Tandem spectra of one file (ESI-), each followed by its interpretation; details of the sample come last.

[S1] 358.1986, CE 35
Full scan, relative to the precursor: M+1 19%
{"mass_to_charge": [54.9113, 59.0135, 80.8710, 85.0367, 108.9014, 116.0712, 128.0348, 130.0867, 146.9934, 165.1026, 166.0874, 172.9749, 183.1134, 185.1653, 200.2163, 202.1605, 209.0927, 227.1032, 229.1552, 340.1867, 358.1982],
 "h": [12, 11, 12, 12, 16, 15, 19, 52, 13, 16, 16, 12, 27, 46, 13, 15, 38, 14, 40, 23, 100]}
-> Likely formula C16H29N3O6 ([M-H]-, ion C16H28N3O6-). Likely class: Carboxylic acids and derivatives. It comes off at 5.4 min.
Structure candidates for C16H29N3O6 [M-H]-, most likely first: Glu-Val-Ile, CCC(C)C(NC(=O)C(NC(=O)C(N)CCC(=O)O)C(C)C)C(=O)O: 0.10 | Glu-Val-Leu, CC(C)CC(NC(=O)C(NC(=O)C(N)CCC(=O)O)C(C)C)C(=O)O: 0.10 | something else: 0.80
Fragment ions: 358.1982 C16H28N3O6- precursor | 340.1867 C16H26N3O5- loss of H2O | 229.1552 C11H21N2O3- | 227.1032 C10H15N2O4- | 209.0927 C10H13N2O3- | 185.1653 C10H21N2O- | 183.1134 C9H15N2O2- | 166.0874 C9H12NO2- | 165.1026 C9H13N2O- | 146.9934 C4H3O6- | 130.0867 C6H12NO2- | 128.0348 C5H6NO3- | 116.0712 C5H10NO2- | 59.0135 C2H3O2-

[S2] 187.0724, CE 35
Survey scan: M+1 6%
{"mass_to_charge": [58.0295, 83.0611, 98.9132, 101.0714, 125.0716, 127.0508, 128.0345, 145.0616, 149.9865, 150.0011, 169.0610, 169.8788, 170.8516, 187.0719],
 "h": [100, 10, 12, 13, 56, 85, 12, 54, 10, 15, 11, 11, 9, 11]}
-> Aceglutamide, C7H12N2O4, [M-H]-, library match (level 2). SMILES CC(=O)NC(CCC(N)=O)C(=O)O. Class: Organic acids and derivatives / Carboxylic acids and derivatives. It comes off at 5.0 min.
Fragment ions: 187.0719 C7H11N2O4- precursor | 169.0610 C7H9N2O3- loss of H2O | 145.0616 C5H9N2O3- loss of C2H2O | 128.0345 C5H6NO3- loss of C2H5NO | 127.0508 C5H7N2O2- loss of C2H4O2 | 125.0716 C6H9N2O- loss of CH2O3 | 101.0714 C4H9N2O- loss of C3H2O3 | 83.0611 C4H7N2- | 58.0295 C2H4NO-

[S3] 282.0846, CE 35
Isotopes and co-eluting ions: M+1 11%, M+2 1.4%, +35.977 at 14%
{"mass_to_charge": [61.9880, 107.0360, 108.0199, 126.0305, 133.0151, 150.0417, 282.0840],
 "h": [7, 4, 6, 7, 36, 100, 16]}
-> Level 2: Guanosine | C10H13N5O5 | [M-H]- | Nc1nc(=O)c2ncn(C3OC(CO)C(O)C3O)c2[nH]1. It comes off at 5.1 min.
Fragment ions: 282.0840 C10H12N5O5- precursor | 150.0417 C5H4N5O- (piece *n1cnc2c(=O)nc(N)[nH]c21) | 126.0305 C4H4N3O2- | 108.0199 C4H2N3O- | 107.0360 C4H3N4-

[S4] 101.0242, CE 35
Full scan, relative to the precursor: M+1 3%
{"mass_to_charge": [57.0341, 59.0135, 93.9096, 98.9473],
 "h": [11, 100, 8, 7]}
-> The ion is C4H5O3-. Possibly formed in the source. It comes off at 5.0 min.
Fragment ions: 59.0135 C2H3O2- loss of C2H2O | 57.0341 C3H5O- loss of CO2

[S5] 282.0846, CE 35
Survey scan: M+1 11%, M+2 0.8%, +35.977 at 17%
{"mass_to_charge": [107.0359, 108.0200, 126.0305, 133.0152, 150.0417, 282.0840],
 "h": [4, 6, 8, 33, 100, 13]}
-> Guanosine, C10H13N5O5, [M-H]-, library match (level 2). SMILES Nc1nc(=O)c2ncn(C3OC(CO)C(O)C3O)c2[nH]1. Class: Nucleosides, nucleotides, and analogues / Purine nucleosides. It comes off at 4.9 min.
Fragment ions: 282.0840 C10H12N5O5- precursor | 150.0417 C5H4N5O- (piece *n1cnc2c(=O)nc(N)[nH]c21) | 126.0305 C4H4N3O2- | 108.0200 C4H2N3O- | 107.0359 C4H3N4-

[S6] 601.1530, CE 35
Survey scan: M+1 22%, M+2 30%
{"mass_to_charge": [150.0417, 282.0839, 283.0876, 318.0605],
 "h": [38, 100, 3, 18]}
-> The ion is C20H26ClN10O10-. Another ion of the same compound would help confirm this. It comes off at 4.9 min.
Fragment ions: 150.0417 C5H4N5O-

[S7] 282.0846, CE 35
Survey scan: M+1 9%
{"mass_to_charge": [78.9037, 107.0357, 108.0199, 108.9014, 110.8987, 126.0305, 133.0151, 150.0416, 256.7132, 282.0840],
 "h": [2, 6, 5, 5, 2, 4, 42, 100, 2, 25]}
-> Guanosine, C10H13N5O5, [M-H]-, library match (level 2). SMILES Nc1nc(=O)c2ncn(C3OC(CO)C(O)C3O)c2[nH]1. Class: Purine nucleosides. It comes off at 5.3 min.
Fragment ions: 282.0840 C10H12N5O5- precursor | 150.0416 C5H4N5O- (piece *n1cnc2c(=O)nc(N)[nH]c21) | 126.0305 C4H4N3O2- | 108.0199 C4H2N3O- | 107.0357 C4H3N4-

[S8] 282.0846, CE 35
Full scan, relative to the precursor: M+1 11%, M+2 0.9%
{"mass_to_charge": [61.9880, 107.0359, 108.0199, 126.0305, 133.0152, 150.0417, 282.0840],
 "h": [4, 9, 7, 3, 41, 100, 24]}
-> [M-H]-, C10H13N5O5, Nc1nc(=O)c2ncn(C3OC(CO)C(O)C3O)c2[nH]1, Guanosine [level 2]. Class: Purine nucleosides. It comes off at 5.2 min.
Fragment ions: 282.0840 C10H12N5O5- precursor | 150.0417 C5H4N5O- (piece *n1cnc2c(=O)nc(N)[nH]c21) | 126.0305 C4H4N3O2- | 108.0199 C4H2N3O- | 107.0359 C4H3N4-

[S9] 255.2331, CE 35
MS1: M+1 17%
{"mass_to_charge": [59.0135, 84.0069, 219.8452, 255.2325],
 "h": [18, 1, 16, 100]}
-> The ion is C16H31O2-. It comes off at 5.2 min.
Structure candidates for C16H32O2 [M-H]-, most likely first: Tetradecyl acetate, CCCCCCCCCCCCCCOC(C)=O: 0.25 | tetradecan-2-yl acetate, CCCCCCCCCCCCC(C)OC(C)=O: 0.05 | tetradecan-6-yl acetate, CCCCCCCCC(CCCCC)OC(C)=O: 0.04 | tetradecan-7-yl acetate, CCCCCCCC(CCCCCC)OC(C)=O: 0.04 | something else: 0.62
Fragment ions: 255.2325 C16H31O2- precursor | 59.0135 C2H3O2-

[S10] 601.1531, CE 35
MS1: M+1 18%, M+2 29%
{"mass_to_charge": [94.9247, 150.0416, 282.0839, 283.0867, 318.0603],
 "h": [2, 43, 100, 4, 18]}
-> The ion is C20H26ClN10O10-. Another ion of the same compound would help confirm this. It comes off at 5.1 min.
Fragment ions: 150.0416 C5H4N5O-

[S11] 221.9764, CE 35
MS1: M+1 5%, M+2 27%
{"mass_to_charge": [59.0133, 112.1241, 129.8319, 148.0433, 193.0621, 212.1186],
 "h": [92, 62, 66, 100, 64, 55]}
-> Unknown. It comes off at 5.3 min.

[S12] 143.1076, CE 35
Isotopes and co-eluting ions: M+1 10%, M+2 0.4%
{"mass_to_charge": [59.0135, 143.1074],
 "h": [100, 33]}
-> Likely formula C8H16O2 ([M-H]-, ion C8H15O2-). It comes off at 5.4 min.
Structure candidates for C8H16O2 [M-H]-, most likely first: Hexyl acetate, CCCCCCOC(C)=O: 0.25 | something else: 0.75
Fragment ions: 143.1074 C8H15O2- precursor | 59.0135 C2H3O2- loss of C6H12

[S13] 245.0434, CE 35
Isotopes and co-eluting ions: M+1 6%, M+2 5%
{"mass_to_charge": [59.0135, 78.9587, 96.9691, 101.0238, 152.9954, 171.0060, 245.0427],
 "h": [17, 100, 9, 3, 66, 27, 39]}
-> The ion is C6H14O8P-. It comes off at 5.3 min.
Fragment ions: 245.0427 C6H14O8P- precursor | 171.0060 C3H8O6P- loss of C3H6O2 | 152.9954 C3H6O5P- loss of C3H8O3 | 96.9691 H2O4P- | 78.9587 O3P- | 59.0135 C2H3O2-

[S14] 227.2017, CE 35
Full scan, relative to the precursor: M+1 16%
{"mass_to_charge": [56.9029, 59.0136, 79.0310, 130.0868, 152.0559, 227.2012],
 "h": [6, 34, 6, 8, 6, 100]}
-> The ion is C14H27O2-. It comes off at 5.3 min.
Fragment ions: 227.2012 C14H27O2- precursor | 59.0136 C2H3O2-

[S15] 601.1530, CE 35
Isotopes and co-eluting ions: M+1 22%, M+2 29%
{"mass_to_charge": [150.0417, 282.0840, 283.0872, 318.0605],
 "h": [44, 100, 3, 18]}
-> The ion is C20H26ClN10O10-. Another ion of the same compound would help confirm this. It comes off at 5.0 min.
Fragment ions: 150.0417 C5H4N5O-

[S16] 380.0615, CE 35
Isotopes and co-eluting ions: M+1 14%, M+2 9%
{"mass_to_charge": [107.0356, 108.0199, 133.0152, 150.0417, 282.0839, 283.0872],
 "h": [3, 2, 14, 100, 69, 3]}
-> C10H15N5O9P- fits the precursor and fragments; [M-H]- of C10H16N5O9P. Structure not assigned. It comes off at 5.0 min.
Fragment ions: 282.0839 C10H12N5O5- loss of H3PO4 | 150.0417 C5H4N5O-

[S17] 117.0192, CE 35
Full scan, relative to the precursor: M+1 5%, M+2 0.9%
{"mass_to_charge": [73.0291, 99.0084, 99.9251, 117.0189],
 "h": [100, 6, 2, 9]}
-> The ion is C4H5O4-. It comes off at 5.0 min.
Fragment ions: 117.0189 C4H5O4- precursor | 99.0084 C4H3O3- loss of H2O | 73.0291 C3H5O2- loss of CO2

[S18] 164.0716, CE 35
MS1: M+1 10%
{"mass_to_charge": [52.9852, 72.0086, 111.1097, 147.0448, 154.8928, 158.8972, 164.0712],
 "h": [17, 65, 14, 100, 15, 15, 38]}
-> Likely formula C9H11NO2 ([M-H]-, ion C9H10NO2-). It comes off at 5.0 min.
Structure candidates for C9H11NO2 [M-H]-, most likely first: Phenylalanine, NC(Cc1ccccc1)C(=O)O: 0.49 | something else: 0.51
Fragment ions: 164.0712 C9H10NO2- precursor | 147.0448 C9H7O2- loss of NH3 | 72.0086 C2H2NO2- loss of C7H8

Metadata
Species: Vibrio cholerae
Acquired on: Thermo Fusion Orbitrap
This injection: material: bacterial cells; method: hilic neg; strain: N16961 background; factor: mutanat; sample source: Bacterial origin
Title: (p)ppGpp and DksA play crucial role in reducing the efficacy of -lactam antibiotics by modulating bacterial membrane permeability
